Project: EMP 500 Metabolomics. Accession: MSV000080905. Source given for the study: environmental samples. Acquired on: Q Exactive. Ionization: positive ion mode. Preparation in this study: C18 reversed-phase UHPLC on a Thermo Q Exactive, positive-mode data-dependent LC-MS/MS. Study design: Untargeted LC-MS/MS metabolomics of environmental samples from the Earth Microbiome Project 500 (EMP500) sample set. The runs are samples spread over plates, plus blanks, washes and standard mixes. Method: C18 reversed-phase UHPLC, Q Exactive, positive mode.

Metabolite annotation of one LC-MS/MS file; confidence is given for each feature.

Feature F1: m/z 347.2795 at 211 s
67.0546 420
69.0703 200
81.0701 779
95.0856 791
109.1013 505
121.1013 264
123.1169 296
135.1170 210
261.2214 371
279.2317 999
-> C19H39O5+; most likely C19H38O5 as [M+H]+. No structure assigned. Class: Fatty Acyls. Confidence 0.99.
Annotated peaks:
279.2317 = C18H31O2+ (CH8O3 lost)
261.2214 = C18H29O+ (CH10O4 lost)
135.1170 = C10H15+
123.1169 = C9H15+
121.1013 = C9H13+
109.1013 = C8H13+
95.0856 = C7H11+
81.0701 = C6H9+
69.0703 = C5H9+
67.0546 = C5H7+
Ranked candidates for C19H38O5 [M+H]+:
4% methyl 9,10,18-trihydroxyoctadecanoate, COC(=O)CCCCCCCC(O)C(O)CCCCCCCCO
4% 9,18-dihydroxy-10-methoxyoctadecanoic acid, COC(CCCCCCCCO)C(O)CCCCCCCC(=O)O
4% 10,18-dihydroxy-9-methoxyoctadecanoic acid, COC(CCCCCCCC(=O)O)C(O)CCCCCCCCO
88% none of these

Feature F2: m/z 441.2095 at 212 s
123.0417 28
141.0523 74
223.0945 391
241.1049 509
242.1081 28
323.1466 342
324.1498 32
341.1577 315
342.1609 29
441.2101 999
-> C20H34NaO9+; most likely C20H34O9 as [M+Na]+. No structure assigned. Confidence 0.98.
Annotated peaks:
441.2101 = precursor
341.1577 = C15H26NaO7+ (C5H8O2 lost)
323.1466 = C15H24NaO6+ (C5H10O3 lost)
241.1049 = C10H18NaO5+
223.0945 = C10H16NaO4+
141.0523 = C5H10NaO3+
123.0417 = C5H8NaO2+

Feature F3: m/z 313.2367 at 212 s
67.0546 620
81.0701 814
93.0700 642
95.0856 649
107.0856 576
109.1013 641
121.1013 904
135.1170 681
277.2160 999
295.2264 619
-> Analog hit: FA 18:2;O3 | [M+H-H2O]+ | delta +2.0157 | +H2. Ion formula C18H33O4+. Likely change: two more hydrogens (a reduced form). The scaffold is a hypothesis.
Annotated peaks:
295.2264 = C18H31O3+ (H2O lost)
277.2160 = C18H29O2+ (2 H2O lost)
135.1170 = C10H15+ (C8H18O4 lost)
121.1013 = C9H13+ (C9H20O4 lost)
109.1013 = C8H13+
107.0856 = C8H11+
95.0856 = C7H11+
93.0700 = C7H9+
81.0701 = C6H9+
67.0546 = C5H7+

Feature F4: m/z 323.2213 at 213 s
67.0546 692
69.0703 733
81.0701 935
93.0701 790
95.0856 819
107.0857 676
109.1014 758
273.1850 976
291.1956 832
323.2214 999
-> Composition C19H31O4+; not identified further. Confidence 1.00.
Annotated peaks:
323.2214 = precursor
291.1956 = C18H27O3+ (CH4O lost)
273.1850 = C18H25O2+ (CH6O2 lost)
109.1014 = C8H13+
107.0857 = C8H11+
95.0856 = C7H11+
93.0701 = C7H9+
81.0701 = C6H9+
69.0703 = C5H9+
67.0546 = C5H7+

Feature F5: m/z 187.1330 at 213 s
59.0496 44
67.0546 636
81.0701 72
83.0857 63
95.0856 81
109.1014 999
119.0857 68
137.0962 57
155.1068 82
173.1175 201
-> C10H19O3+; most likely C10H18O3 as [M+H]+. No structure assigned. Confidence 0.99.
Annotated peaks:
173.1175 = C9H17O3+ (CH2 lost)
155.1068 = C9H15O2+ (CH4O lost)
137.0962 = C9H13O+ (CH6O2 lost)
119.0857 = C9H11+ (CH8O3 lost)
109.1014 = C8H13+ (C2H6O3 lost)
95.0856 = C7H11+ (C3H8O3 lost)
83.0857 = C6H11+ (C4H8O3 lost)
81.0701 = C6H9+ (C4H10O3 lost)
67.0546 = C5H7+ (C5H12O3 lost)
59.0496 = C3H7O+ (C7H12O2 lost)
Ranked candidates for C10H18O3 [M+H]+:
33% Methyl 9-oxononanoate, COC(=O)CCCCCCCC=O
67% none of these

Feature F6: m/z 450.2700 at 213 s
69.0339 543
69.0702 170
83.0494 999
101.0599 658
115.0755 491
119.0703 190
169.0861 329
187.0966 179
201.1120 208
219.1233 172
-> C21H40NO9+; most likely C21H36O9 as [M+NH4]+. No structure assigned. Class: Carboxylic acids and derivatives. Confidence 0.98.
Annotated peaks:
219.1233 = C10H19O5+
201.1120 = C10H17O4+
187.0966 = C9H15O4+
169.0861 = C9H13O3+
119.0703 = C5H11O3+
115.0755 = C6H11O2+
101.0599 = C5H9O2+
83.0494 = C5H7O+
69.0702 = C5H9+
69.0339 = C4H5O+

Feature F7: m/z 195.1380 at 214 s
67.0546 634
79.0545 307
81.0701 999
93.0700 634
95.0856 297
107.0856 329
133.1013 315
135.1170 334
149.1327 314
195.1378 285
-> Composition C12H19O2+; not identified further. Confidence 1.00.
Annotated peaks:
195.1378 = precursor
149.1327 = C11H17+ (CH2O2 lost)
135.1170 = C10H15+ (C2H4O2 lost)
133.1013 = C10H13+ (C2H6O2 lost)
107.0856 = C8H11+ (C4H8O2 lost)
95.0856 = C7H11+ (C5H8O2 lost)
93.0700 = C7H9+ (C5H10O2 lost)
81.0701 = C6H9+ (C6H10O2 lost)
79.0545 = C6H7+ (C6H12O2 lost)
67.0546 = C5H7+ (C7H12O2 lost)

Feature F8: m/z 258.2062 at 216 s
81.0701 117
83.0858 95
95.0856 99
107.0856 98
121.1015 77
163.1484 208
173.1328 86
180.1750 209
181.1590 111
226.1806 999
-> C14H28NO3+; most likely C14H27NO3 as [M+H]+. No structure assigned. Class: Fatty Acyls. Confidence 0.97.
Annotated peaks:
226.1806 = C13H24NO2+ (CH4O lost)
181.1590 = C12H21O+ (C2H7NO2 lost)
180.1750 = C12H22N+ (C2H6O3 lost)
173.1328 = C13H17+ (CH11NO3 lost)
163.1484 = C12H19+ (C2H9NO3 lost)
121.1015 = C9H13+ (C5H15NO3 lost)
107.0856 = C8H11+ (C6H17NO3 lost)
95.0856 = C7H11+ (C7H17NO3 lost)
83.0858 = C6H11+ (C8H17NO3 lost)
81.0701 = C6H9+ (C8H19NO3 lost)
Ranked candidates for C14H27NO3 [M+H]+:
9% COC(=O)CCCCCCCCCCCC(N)=O (in silico)
3% 14-amino-14-oxotetradecanoic acid, NC(=O)CCCCCCCCCCCCC(=O)O (in silico)
88% none of these

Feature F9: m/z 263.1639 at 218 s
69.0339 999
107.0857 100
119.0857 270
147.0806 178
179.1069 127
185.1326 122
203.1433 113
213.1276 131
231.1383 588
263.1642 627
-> C16H23O3+; most likely C16H22O3 as [M+H]+. No structure assigned. Class: Prenol lipids. Confidence 0.95.
Annotated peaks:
263.1642 = precursor
231.1383 = C15H19O2+ (CH4O lost)
213.1276 = C15H17O+ (CH6O2 lost)
203.1433 = C14H19O+ (C2H4O2 lost)
185.1326 = C14H17+ (C2H6O3 lost)
179.1069 = C11H15O2+ (C5H8O lost)
147.0806 = C10H11O+ (C6H12O2 lost)
119.0857 = C9H11+ (C7H12O3 lost)
107.0857 = C8H11+ (C8H12O3 lost)
69.0339 = C4H5O+ (C12H18O2 lost)

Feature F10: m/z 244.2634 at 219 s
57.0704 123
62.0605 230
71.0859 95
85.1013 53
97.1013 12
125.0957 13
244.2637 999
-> C15H34NO+; most likely C15H33NO as [M+H]+. No structure assigned. Confidence 0.99.
Annotated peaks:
244.2637 = precursor
97.1013 = C7H13+ (C8H21NO lost)
85.1013 = C6H13+ (C9H21NO lost)
71.0859 = C5H11+ (C10H23NO lost)
62.0605 = C2H8NO+ (C13H26 lost)
57.0704 = C4H9+ (C11H25NO lost)
Ranked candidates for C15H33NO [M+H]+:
16% 2-(tridecan-2-ylamino)ethanol, CCCCCCCCCCCC(C)NCCO
84% none of these

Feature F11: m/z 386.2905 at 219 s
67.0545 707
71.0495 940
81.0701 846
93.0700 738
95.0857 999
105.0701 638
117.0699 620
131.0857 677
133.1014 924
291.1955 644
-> Composition C21H40NO5+; not identified further. Confidence 0.98.
Annotated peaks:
291.1955 = C18H27O3+ (C3H13NO2 lost)
133.1014 = C10H13+
131.0857 = C10H11+
117.0699 = C9H9+
105.0701 = C8H9+
95.0857 = C7H11+
93.0700 = C7H9+
81.0701 = C6H9+
71.0495 = C4H7O+
67.0545 = C5H7+

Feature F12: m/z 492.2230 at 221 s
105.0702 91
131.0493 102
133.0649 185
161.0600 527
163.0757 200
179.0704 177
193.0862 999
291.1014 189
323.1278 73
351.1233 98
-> C25H34NO9+; most likely C25H30O9 as [M+NH4]+. No structure assigned. Confidence 0.99.
Annotated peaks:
193.0862 = C11H13O3+
179.0704 = C10H11O3+
163.0757 = C10H11O2+
161.0600 = C10H9O2+
133.0649 = C9H9O+
131.0493 = C9H7O+
105.0702 = C8H9+
Ranked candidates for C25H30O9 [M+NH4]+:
9% COCC=Cc1ccc(OC(COC(C)=O)C(OC(C)=O)c2ccc(O)c(OC)c2)c(OC)c1 (in silico)
8% COc1cc(C(OC)C(COC(C)=O)Oc2ccc(C=CCOC(C)=O)cc2OC)ccc1O (in silico)
83% none of these

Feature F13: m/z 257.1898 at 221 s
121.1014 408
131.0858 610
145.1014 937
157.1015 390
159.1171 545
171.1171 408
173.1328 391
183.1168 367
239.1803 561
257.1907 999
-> Composition C18H25O+; not identified further. Confidence 1.00.
Annotated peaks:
257.1907 = precursor
239.1803 = C18H23+ (H2O lost)
183.1168 = C14H15+ (C4H10O lost)
173.1328 = C13H17+ (C5H8O lost)
171.1171 = C13H15+ (C5H10O lost)
159.1171 = C12H15+ (C6H10O lost)
157.1015 = C12H13+ (C6H12O lost)
145.1014 = C11H13+ (C7H12O lost)
131.0858 = C10H11+ (C8H14O lost)
121.1014 = C9H13+ (C9H12O lost)

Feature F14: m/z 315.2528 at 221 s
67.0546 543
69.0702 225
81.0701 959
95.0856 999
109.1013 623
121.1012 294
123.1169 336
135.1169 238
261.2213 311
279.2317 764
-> C18H35O4+; most likely C18H34O4 as [M+H]+. No structure assigned. Confidence 0.81.
Annotated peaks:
279.2317 = C18H31O2+ (2 H2O lost)
261.2213 = C18H29O+ (3 H2O lost)
135.1169 = C10H15+ (C8H20O4 lost)
123.1169 = C9H15+ (C9H20O4 lost)
121.1012 = C9H13+ (C9H22O4 lost)
109.1013 = C8H13+
95.0856 = C7H11+
81.0701 = C6H9+
69.0702 = C5H9+
67.0546 = C5H7+
Ranked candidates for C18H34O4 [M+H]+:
10% 18-hydroxy-(9,10)-epoxy-octadecanoate, O=C(O)CCCCCCCC1OC1CCCCCCCCO
90% none of these

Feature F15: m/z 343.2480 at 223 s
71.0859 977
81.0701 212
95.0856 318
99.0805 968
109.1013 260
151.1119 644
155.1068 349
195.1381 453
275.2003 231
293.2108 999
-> C19H35O5+; most likely C19H34O5 as [M+H]+. No structure assigned. Confidence 0.95.
Annotated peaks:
293.2108 = C18H29O3+ (CH6O2 lost)
275.2003 = C18H27O2+ (CH8O3 lost)
195.1381 = C12H19O2+ (C7H16O3 lost)
155.1068 = C9H15O2+ (C10H20O3 lost)
151.1119 = C10H15O+ (C9H20O4 lost)
109.1013 = C8H13+
99.0805 = C6H11O+
95.0856 = C7H11+
81.0701 = C6H9+
71.0859 = C5H11+

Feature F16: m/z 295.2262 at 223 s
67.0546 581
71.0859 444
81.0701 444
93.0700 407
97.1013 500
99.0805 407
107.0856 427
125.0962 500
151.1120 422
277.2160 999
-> Composition C18H31O3+; not identified further. Class: Fatty Acyls. Confidence 0.99.
Annotated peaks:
277.2160 = C18H29O2+ (H2O lost)
151.1120 = C10H15O+ (C8H16O2 lost)
125.0962 = C8H13O+ (C10H18O2 lost)
107.0856 = C8H11+ (C10H20O3 lost)
99.0805 = C6H11O+ (C12H20O2 lost)
97.1013 = C7H13+ (C11H18O3 lost)
93.0700 = C7H9+
81.0701 = C6H9+
71.0859 = C5H11+
67.0546 = C5H7+

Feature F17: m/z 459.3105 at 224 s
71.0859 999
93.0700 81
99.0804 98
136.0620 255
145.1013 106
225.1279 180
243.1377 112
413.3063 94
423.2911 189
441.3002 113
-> Composition C28H43O5+; not identified further. Confidence 0.99.
Annotated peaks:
441.3002 = C28H41O4+ (H2O lost)
423.2911 = C28H39O3+ (2 H2O lost)
413.3063 = C27H41O3+ (CH2O2 lost)
243.1377 = C16H19O2+
225.1279 = C16H17O+
145.1013 = C11H13+
99.0804 = C6H11O+
93.0700 = C7H9+
71.0859 = C5H11+

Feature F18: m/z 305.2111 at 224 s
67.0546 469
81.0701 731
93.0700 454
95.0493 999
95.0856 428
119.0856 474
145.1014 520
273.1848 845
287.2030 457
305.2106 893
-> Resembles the [M+H-H2O]+ spectrum of FA 18:3;O2 (m/z 293.2111); the precursor differs by +C. That gives C19H29O3+. The scaffold is a hypothesis.
Annotated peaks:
305.2106 = precursor
145.1014 = C11H13+ (C8H16O3 lost)
119.0856 = C9H11+ (C10H18O3 lost)
95.0856 = C7H11+
95.0493 = C6H7O+
93.0700 = C7H9+
81.0701 = C6H9+
67.0546 = C5H7+

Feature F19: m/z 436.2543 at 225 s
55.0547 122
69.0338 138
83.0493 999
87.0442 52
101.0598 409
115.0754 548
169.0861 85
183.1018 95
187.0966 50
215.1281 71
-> C20H38NO9+; most likely C20H34O9 as [M+NH4]+. No structure assigned. Confidence 0.99.
Annotated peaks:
215.1281 = C11H19O4+
187.0966 = C9H15O4+
183.1018 = C10H15O3+
169.0861 = C9H13O3+
115.0754 = C6H11O2+
101.0598 = C5H9O2+
87.0442 = C4H7O2+
83.0493 = C5H7O+
69.0338 = C4H5O+
55.0547 = C4H7+

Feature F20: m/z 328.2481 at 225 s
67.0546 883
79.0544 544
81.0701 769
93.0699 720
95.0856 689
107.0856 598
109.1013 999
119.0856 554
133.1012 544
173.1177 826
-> C18H34NO4+; most likely C18H30O4 as [M+NH4]+. No structure assigned. Confidence 0.98.
Annotated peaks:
173.1177 = C9H17O3+ (C9H17NO lost)
133.1012 = C10H13+ (C8H21NO4 lost)
119.0856 = C9H11+
109.1013 = C8H13+
107.0856 = C8H11+
95.0856 = C7H11+
93.0699 = C7H9+
81.0701 = C6H9+
79.0544 = C6H7+
67.0546 = C5H7+

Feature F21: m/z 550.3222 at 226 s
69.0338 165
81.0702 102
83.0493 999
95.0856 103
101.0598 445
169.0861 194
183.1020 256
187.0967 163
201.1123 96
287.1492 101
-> C26H48NO11+; most likely C26H44O11 as [M+NH4]+. No structure assigned. Confidence 0.94.
Annotated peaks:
287.1492 = C14H23O6+
201.1123 = C10H17O4+
187.0967 = C9H15O4+
183.1020 = C10H15O3+
169.0861 = C9H13O3+
101.0598 = C5H9O2+
95.0856 = C7H11+
83.0493 = C5H7O+
81.0702 = C6H9+
69.0338 = C4H5O+

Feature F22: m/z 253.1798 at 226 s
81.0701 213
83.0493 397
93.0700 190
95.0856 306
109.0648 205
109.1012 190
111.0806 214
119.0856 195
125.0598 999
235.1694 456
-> Composition C15H25O3+; not identified further. Confidence 1.00.
Annotated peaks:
235.1694 = C15H23O2+ (H2O lost)
125.0598 = C7H9O2+ (C8H16O lost)
119.0856 = C9H11+ (C6H14O3 lost)
111.0806 = C7H11O+ (C8H14O2 lost)
109.1012 = C8H13+ (C7H12O3 lost)
109.0648 = C7H9O+ (C8H16O2 lost)
95.0856 = C7H11+ (C8H14O3 lost)
93.0700 = C7H9+ (C8H16O3 lost)
83.0493 = C5H7O+ (C10H18O2 lost)
81.0701 = C6H9+ (C9H16O3 lost)

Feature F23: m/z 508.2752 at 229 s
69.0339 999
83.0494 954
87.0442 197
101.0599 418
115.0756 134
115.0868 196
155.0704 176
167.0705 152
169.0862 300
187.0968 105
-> C23H42NO11+; most likely C23H38O11 as [M+NH4]+. No structure assigned. Class: Carboxylic acids and derivatives. Confidence 0.97.
Annotated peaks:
187.0968 = C9H15O4+
169.0862 = C9H13O3+
167.0705 = C9H11O3+
155.0704 = C8H11O3+
115.0756 = C6H11O2+
101.0599 = C5H9O2+
87.0442 = C4H7O2+
83.0494 = C5H7O+
69.0339 = C4H5O+

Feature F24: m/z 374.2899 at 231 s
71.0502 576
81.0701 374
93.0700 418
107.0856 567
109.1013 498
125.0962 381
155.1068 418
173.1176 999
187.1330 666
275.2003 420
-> C20H40NO5+; most likely C20H36O5 as [M+NH4]+. No structure assigned. Confidence 0.95.
Annotated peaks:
275.2003 = C18H27O2+ (C2H13NO3 lost)
187.1330 = C10H19O3+ (C10H21NO2 lost)
173.1176 = C9H17O3+
155.1068 = C9H15O2+
125.0962 = C8H13O+
109.1013 = C8H13+
107.0856 = C8H11+
93.0700 = C7H9+
81.0701 = C6H9+
71.0502 = C4H7O+

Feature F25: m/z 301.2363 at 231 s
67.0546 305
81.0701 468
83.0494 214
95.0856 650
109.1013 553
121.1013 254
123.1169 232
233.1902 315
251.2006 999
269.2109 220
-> C17H33O4+; most likely C17H32O4 as [M+H]+. No structure assigned. Confidence 0.99.
Annotated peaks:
269.2109 = C16H29O3+ (CH4O lost)
251.2006 = C16H27O2+ (CH6O2 lost)
233.1902 = C16H25O+ (CH8O3 lost)
123.1169 = C9H15+ (C8H18O4 lost)
121.1013 = C9H13+ (C8H20O4 lost)
109.1013 = C8H13+ (C9H20O4 lost)
95.0856 = C7H11+
83.0494 = C5H7O+
81.0701 = C6H9+
67.0546 = C5H7+
Ranked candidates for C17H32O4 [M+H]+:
49% methyl 16-hydroxy-9-oxohexadecanoate, COC(=O)CCCCCCCC(=O)CCCCCCCO
5% methyl 16-hydroxy-8-oxohexadecanoate, COC(=O)CCCCCCC(=O)CCCCCCCCO
46% none of these

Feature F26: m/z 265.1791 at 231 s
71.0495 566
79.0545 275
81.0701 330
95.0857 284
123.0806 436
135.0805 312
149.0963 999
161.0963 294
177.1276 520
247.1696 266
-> Composition C16H25O3+; not identified further. Confidence 1.00.
Annotated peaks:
247.1696 = C16H23O2+ (H2O lost)
177.1276 = C12H17O+ (C4H8O2 lost)
161.0963 = C11H13O+ (C5H12O2 lost)
149.0963 = C10H13O+ (C6H12O2 lost)
135.0805 = C9H11O+ (C7H14O2 lost)
123.0806 = C8H11O+ (C8H14O2 lost)
95.0857 = C7H11+ (C9H14O3 lost)
81.0701 = C6H9+ (C10H16O3 lost)
79.0545 = C6H7+ (C10H18O3 lost)
71.0495 = C4H7O+ (C12H18O2 lost)

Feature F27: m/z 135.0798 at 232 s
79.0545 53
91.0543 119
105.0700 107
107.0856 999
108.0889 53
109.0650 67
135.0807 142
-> Composition C9H11O+; not identified further. Confidence 1.00. May be an in-source fragment of F26.
Annotated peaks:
135.0807 = precursor
109.0650 = C7H9O+ (C2H2 lost)
107.0856 = C8H11+ (CO lost)
105.0700 = C8H9+ (CH2O lost)
91.0543 = C7H7+ (C2H4O lost)
79.0545 = C6H7+ (C3H4O lost)

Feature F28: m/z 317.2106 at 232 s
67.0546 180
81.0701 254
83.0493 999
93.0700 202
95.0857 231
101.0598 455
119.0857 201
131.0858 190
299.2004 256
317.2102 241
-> Composition C20H29O3+; not identified further. Confidence 1.00.
Annotated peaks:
317.2102 = precursor
299.2004 = C20H27O2+ (H2O lost)
131.0858 = C10H11+ (C10H18O3 lost)
119.0857 = C9H11+ (C11H18O3 lost)
101.0598 = C5H9O2+
95.0857 = C7H11+
93.0700 = C7H9+
83.0493 = C5H7O+
81.0701 = C6H9+
67.0546 = C5H7+

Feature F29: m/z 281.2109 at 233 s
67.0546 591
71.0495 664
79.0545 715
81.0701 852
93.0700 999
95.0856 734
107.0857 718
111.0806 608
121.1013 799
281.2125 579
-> Composition C17H29O3+; not identified further. Confidence 1.00.
Annotated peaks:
281.2125 = precursor
121.1013 = C9H13+ (C8H16O3 lost)
111.0806 = C7H11O+ (C10H18O2 lost)
107.0857 = C8H11+ (C9H18O3 lost)
95.0856 = C7H11+ (C10H18O3 lost)
93.0700 = C7H9+ (C10H20O3 lost)
81.0701 = C6H9+
79.0545 = C6H7+
71.0495 = C4H7O+
67.0546 = C5H7+

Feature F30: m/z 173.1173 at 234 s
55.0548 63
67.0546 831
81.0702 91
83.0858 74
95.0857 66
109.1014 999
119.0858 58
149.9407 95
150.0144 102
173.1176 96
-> Composition C9H17O3+; not identified further. Confidence 1.00. Possibly an in-source product of F24.
Annotated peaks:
173.1176 = precursor
119.0858 = C9H11+ (3 H2O lost)
109.1014 = C8H13+ (CH2O2 + H2O lost)
95.0857 = C7H11+ (C2H6O3 lost)
83.0858 = C6H11+ (C3H6O3 lost)
81.0702 = C6H9+ (C3H8O3 lost)
67.0546 = C5H7+ (C4H10O3 lost)
55.0548 = C4H7+ (C5H10O3 lost)

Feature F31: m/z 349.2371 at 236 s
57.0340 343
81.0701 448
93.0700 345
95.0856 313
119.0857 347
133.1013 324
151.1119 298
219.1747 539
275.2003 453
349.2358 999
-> Composition C21H33O4+; not identified further. Confidence 0.98.
Annotated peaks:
349.2358 = precursor
275.2003 = C18H27O2+ (C3H6O2 lost)
219.1747 = C15H23O+ (C6H10O3 lost)
151.1119 = C10H15O+ (C11H18O3 lost)
133.1013 = C10H13+
119.0857 = C9H11+
95.0856 = C7H11+
93.0700 = C7H9+
81.0701 = C6H9+
57.0340 = C3H5O+

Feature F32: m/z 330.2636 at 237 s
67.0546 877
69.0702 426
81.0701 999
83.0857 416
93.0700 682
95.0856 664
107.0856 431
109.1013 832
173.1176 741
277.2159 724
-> Composition C18H36NO4+; not identified further. Confidence 1.00.
Annotated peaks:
277.2159 = C18H29O2+ (2 H2O + NH3 lost)
173.1176 = C9H17O3+ (C9H19NO lost)
109.1013 = C8H13+
107.0856 = C8H11+
95.0856 = C7H11+
93.0700 = C7H9+
83.0857 = C6H11+
81.0701 = C6H9+
69.0702 = C5H9+
67.0546 = C5H7+

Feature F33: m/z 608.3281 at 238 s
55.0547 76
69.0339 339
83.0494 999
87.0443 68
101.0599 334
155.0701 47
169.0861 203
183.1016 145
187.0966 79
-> C28H50NO13+; most likely C28H46O13 as [M+NH4]+. No structure assigned. Confidence 0.97.
Annotated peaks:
187.0966 = C9H15O4+
183.1016 = C10H15O3+
169.0861 = C9H13O3+
155.0701 = C8H11O3+
101.0599 = C5H9O2+
87.0443 = C4H7O2+
83.0494 = C5H7O+
69.0339 = C4H5O+
55.0547 = C4H7+

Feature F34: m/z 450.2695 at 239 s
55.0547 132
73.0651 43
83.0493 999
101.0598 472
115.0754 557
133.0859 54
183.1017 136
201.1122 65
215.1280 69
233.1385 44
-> C21H40NO9+; most likely C21H36O9 as [M+NH4]+. No structure assigned. Confidence 0.99.
Annotated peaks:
233.1385 = C11H21O5+
215.1280 = C11H19O4+
201.1122 = C10H17O4+
183.1017 = C10H15O3+
133.0859 = C6H13O3+
115.0754 = C6H11O2+
101.0598 = C5H9O2+
83.0493 = C5H7O+
73.0651 = C4H9O+
55.0547 = C4H7+

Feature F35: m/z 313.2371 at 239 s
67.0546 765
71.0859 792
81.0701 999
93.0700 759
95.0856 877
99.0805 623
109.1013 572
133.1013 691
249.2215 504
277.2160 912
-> Composition C18H33O4+; not identified further. Confidence 1.00.
Annotated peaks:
277.2160 = C18H29O2+ (2 H2O lost)
249.2215 = C17H29O+ (CH2O2 + H2O lost)
133.1013 = C10H13+ (C8H20O4 lost)
109.1013 = C8H13+
99.0805 = C6H11O+
95.0856 = C7H11+
93.0700 = C7H9+
81.0701 = C6H9+
71.0859 = C5H11+
67.0546 = C5H7+

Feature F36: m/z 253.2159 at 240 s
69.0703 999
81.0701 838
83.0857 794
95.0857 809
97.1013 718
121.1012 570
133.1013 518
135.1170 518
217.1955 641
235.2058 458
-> Composition C16H29O2+; not identified further. Confidence 1.00.
Annotated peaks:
235.2058 = C16H27O+ (H2O lost)
217.1955 = C16H25+ (2 H2O lost)
135.1170 = C10H15+ (C6H14O2 lost)
133.1013 = C10H13+ (C6H16O2 lost)
121.1012 = C9H13+ (C7H16O2 lost)
97.1013 = C7H13+ (C9H16O2 lost)
95.0857 = C7H11+ (C9H18O2 lost)
83.0857 = C6H11+ (C10H18O2 lost)
81.0701 = C6H9+ (C10H20O2 lost)
69.0703 = C5H9+ (C11H20O2 lost)

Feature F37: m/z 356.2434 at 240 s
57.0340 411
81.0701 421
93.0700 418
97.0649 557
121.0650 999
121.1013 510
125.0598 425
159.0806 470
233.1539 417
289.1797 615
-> C19H34NO5+; most likely C19H30O5 as [M+NH4]+. No structure assigned. Confidence 0.99.
Annotated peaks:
289.1797 = C18H25O3+ (CH9NO2 lost)
159.0806 = C11H11O+ (C8H23NO4 lost)
125.0598 = C7H9O2+
121.1013 = C9H13+
121.0650 = C8H9O+
97.0649 = C6H9O+
93.0700 = C7H9+
81.0701 = C6H9+
57.0340 = C3H5O+

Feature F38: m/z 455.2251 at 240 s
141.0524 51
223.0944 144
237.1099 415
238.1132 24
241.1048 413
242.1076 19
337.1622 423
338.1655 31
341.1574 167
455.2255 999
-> C21H36NaO9+; most likely C21H36O9 as [M+Na]+. No structure assigned. Confidence 0.99.
Annotated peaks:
455.2255 = precursor
341.1574 = C15H26NaO7+ (C6H10O2 lost)
337.1622 = C16H26NaO6+ (C5H10O3 lost)
241.1048 = C10H18NaO5+
237.1099 = C11H18NaO4+
223.0944 = C10H16NaO4+
141.0524 = C5H10NaO3+
